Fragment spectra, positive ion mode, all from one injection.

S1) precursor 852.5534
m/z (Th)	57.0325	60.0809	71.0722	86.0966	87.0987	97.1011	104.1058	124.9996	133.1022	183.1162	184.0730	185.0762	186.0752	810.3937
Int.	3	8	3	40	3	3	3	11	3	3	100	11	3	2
assignment	-	C3H10N+	-	C5H12N+	-	-	-	C2H6O4P+	-	-	C5H15NO4P+	-	-	-
Annotation?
Level 3: PC 42:11 | C50H78NO8P | [M+H]+. It comes off at 9.3 min.

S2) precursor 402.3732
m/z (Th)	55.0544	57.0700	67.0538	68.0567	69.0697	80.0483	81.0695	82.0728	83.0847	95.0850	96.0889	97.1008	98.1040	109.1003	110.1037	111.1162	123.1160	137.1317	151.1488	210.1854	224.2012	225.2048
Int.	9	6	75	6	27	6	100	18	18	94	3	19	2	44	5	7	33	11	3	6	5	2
assignment	C4H7+	C4H9+	C5H7+	-	C5H9+	-	C6H9+	-	C6H11+	C7H11+	-	C7H13+	-	C8H13+	-	C8H15+	C9H15+	C10H17+	-	C13H24NO+	C14H26NO+	-
What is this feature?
Composition C27H48NO+; not identified further. It comes off at 9.7 min.

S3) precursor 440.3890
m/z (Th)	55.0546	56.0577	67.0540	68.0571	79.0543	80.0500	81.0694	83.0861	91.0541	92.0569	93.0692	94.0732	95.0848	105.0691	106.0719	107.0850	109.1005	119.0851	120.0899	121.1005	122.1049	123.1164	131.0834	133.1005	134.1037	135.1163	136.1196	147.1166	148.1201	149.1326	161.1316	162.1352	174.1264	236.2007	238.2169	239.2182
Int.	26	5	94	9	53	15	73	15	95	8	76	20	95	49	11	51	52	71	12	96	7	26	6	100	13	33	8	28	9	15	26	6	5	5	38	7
assignment	C4H7+	-	C5H7+	-	C6H7+	C5H6N+	C6H9+	C6H11+	C7H7+	-	C7H9+	-	C7H11+	C8H9+	-	C8H11+	C8H13+	C9H11+	-	C9H13+	-	C9H15+	-	C10H13+	-	C10H15+	-	C11H15+	-	C11H17+	C12H17+	-	-	C15H26NO+	C15H28NO+	-
Best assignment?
Ion formula probably C30H50NO+. It comes off at 9.8 min.

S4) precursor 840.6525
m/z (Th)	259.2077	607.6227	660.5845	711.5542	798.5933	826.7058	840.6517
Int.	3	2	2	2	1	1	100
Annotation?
No annotation. It comes off at 12.9 min.

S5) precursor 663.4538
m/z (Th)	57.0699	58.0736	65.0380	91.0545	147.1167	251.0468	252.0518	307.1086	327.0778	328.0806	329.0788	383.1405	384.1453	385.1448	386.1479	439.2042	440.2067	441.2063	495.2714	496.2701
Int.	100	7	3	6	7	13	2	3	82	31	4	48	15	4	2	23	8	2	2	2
assignment	C4H9+	-	-	C7H7+	C11H15+	C12H12O4P+	-	-	C18H16O4P+	-	-	C22H24O4P+	-	-	-	C26H32O4P+	-	-	-	-
Annotation?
Ion C42H64O4P+, likely [M+H]+ of C42H63O4P; structure open. Class: Organic phosphoric acids and derivatives. It comes off at 12.0 min.
Possible structures for C42H63O4P [M+H]+ (probability): Tris(2,4-di-tert-butylphenyl)phosphate, CC(C)(C)c1ccc(OP(=O)(Oc2ccc(C(C)(C)C)cc2C(C)(C)C)Oc2ccc(C(C)(C)C)cc2C(C)(C)C)c(C(C)(C)C)c1, p=0.47; tris[2-(2,4,4-trimethylpentan-2-yl)phenyl] phosphate, CC(C)(C)CC(C)(C)c1ccccc1OP(=O)(Oc1ccccc1C(C)(C)CC(C)(C)C)Oc1ccccc1C(C)(C)CC(C)(C)C, p=0.05; something else, p=0.48

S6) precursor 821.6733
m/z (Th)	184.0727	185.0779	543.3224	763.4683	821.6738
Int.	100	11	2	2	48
assignment	C5H15NO4P+	-	-	-	precursor
Which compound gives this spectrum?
Composition C45H94N2O8P+; not identified further. Class: Glycerophospholipids. It comes off at 14.4 min.

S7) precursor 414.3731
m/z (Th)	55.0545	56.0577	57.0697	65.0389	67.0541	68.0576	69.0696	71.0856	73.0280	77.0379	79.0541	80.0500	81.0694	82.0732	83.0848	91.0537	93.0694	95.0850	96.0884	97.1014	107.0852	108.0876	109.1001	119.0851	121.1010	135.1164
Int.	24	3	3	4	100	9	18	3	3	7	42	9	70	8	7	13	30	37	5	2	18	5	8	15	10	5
assignment	C4H7+	-	-	-	C5H7+	-	C5H9+	-	-	C6H5+	C6H7+	C5H6N+	C6H9+	-	C6H11+	C7H7+	C7H9+	C7H11+	-	-	C8H11+	-	C8H13+	C9H11+	C9H13+	C10H15+
Identity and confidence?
Ion formula probably C28H48NO+. It comes off at 9.4 min.

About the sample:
Organism: Tunicata
Acquired on: 6545 Q-TOF LC/MS
Preparation in this study: Tunicate extracts, some SPE fractions, analysed on an Agilent 6545 Q-TOF LC/MS.
Method: Agilent 6545 Q-TOF LC/MS
Material: tunicate
Project: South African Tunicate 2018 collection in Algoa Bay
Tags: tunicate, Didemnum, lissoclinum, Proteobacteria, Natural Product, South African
